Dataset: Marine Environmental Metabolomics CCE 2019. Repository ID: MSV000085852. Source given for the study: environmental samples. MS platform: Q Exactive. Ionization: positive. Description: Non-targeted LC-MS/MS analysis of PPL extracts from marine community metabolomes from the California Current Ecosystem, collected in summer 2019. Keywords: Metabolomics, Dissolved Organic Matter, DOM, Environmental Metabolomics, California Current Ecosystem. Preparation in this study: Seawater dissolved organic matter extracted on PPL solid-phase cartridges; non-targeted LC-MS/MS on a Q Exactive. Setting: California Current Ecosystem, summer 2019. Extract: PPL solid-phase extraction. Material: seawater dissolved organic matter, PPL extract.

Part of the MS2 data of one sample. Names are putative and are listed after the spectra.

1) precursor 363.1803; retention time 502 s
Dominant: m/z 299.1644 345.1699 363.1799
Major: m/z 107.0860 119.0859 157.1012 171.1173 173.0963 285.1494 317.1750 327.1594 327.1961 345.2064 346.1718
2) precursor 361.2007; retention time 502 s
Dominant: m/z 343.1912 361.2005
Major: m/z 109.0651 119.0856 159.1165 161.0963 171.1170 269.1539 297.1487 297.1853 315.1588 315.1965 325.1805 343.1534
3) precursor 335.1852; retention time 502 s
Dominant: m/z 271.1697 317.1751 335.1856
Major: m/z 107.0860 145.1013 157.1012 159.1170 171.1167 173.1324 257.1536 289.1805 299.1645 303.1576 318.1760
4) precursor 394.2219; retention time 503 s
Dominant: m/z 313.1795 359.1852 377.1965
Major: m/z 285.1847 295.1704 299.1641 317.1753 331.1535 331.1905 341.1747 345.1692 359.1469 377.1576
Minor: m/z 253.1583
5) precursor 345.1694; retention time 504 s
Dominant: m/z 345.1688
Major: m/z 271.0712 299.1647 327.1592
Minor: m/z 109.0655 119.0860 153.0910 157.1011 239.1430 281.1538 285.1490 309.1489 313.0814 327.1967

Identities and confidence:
1 (363.1803): The ion is C20H27O6+.
Peaks: m/z 107.0860 C8H11+ | m/z 119.0859 C9H11+ | m/z 171.1173 C13H15+ | m/z 285.1494 C18H21O3+ loss of C2H6O3 | m/z 299.1644 C19H23O3+ loss of CH2O2 + H2O | m/z 317.1750 C19H25O4+ loss of CH2O2 | m/z 327.1594 C20H23O4+ loss of 2 H2O | m/z 345.1699 C20H25O5+ loss of H2O | m/z 363.1799 C20H27O6+ precursor
2 (361.2007): The ion is C21H29O5+. Confidence 1.00.
Peaks: m/z 109.0651 C7H9O+ | m/z 119.0856 C9H11+ | m/z 159.1165 C12H15+ | m/z 161.0963 C11H13O+ | m/z 171.1170 C13H15+ | m/z 269.1539 C18H21O2+ loss of C3H8O3 | m/z 297.1487 C19H21O3+ loss of C2H8O2 | m/z 297.1853 C20H25O2+ loss of CH2O2 + H2O | m/z 315.1588 C19H23O4+ loss of C2H6O | m/z 315.1965 C20H27O3+ loss of CH2O2 | m/z 325.1805 C21H25O3+ loss of 2 H2O | m/z 343.1912 C21H27O4+ loss of H2O | m/z 361.2005 C21H29O5+ precursor
3 (335.1852): The ion is C19H27O5+. Confidence 1.00.
Peaks: m/z 107.0860 C8H11+ | m/z 159.1170 C12H15+ | m/z 171.1167 C13H15+ | m/z 173.1324 C13H17+ | m/z 257.1536 C17H21O2+ loss of C2H6O3 | m/z 271.1697 C18H23O2+ loss of CH2O2 + H2O | m/z 289.1805 C18H25O3+ loss of CH2O2 | m/z 299.1645 C19H23O3+ loss of 2 H2O | m/z 317.1751 C19H25O4+ loss of H2O | m/z 335.1856 C19H27O5+ precursor
4 (394.2219): C21H32NO6+; most likely C21H28O6 as [M+NH4]+. No structure assigned. Confidence 0.96.
Peaks: m/z 285.1847 C19H25O2+ | m/z 295.1704 C20H23O2+ loss of CH9NO4 | m/z 299.1641 C19H23O3+ loss of C2H9NO3 | m/z 313.1795 C20H25O3+ loss of CH7NO3 | m/z 317.1753 C19H25O4+ loss of C2H7NO2 | m/z 331.1905 C20H27O4+ loss of CH5NO2 | m/z 341.1747 C21H25O4+ loss of 2 H2O + NH3 | m/z 345.1692 C20H25O5+ loss of CH7NO | m/z 359.1852 C21H27O5+ loss of H2O + NH3 | m/z 377.1965 C21H29O6+ loss of NH3
5 (345.1694): The ion is C20H25O5+. Confidence 1.00.
Peaks: m/z 109.0655 C7H9O+ | m/z 119.0860 C9H11+ | m/z 153.0910 C9H13O2+ | m/z 239.1430 C17H19O+ | m/z 281.1538 C19H21O2+ loss of CH2O2 + H2O | m/z 285.1490 C18H21O3+ loss of C2H4O2 | m/z 299.1647 C19H23O3+ loss of CH2O2 | m/z 309.1489 C20H21O3+ loss of 2 H2O | m/z 327.1592 C20H23O4+ loss of H2O | m/z 345.1688 C20H25O5+ precursor
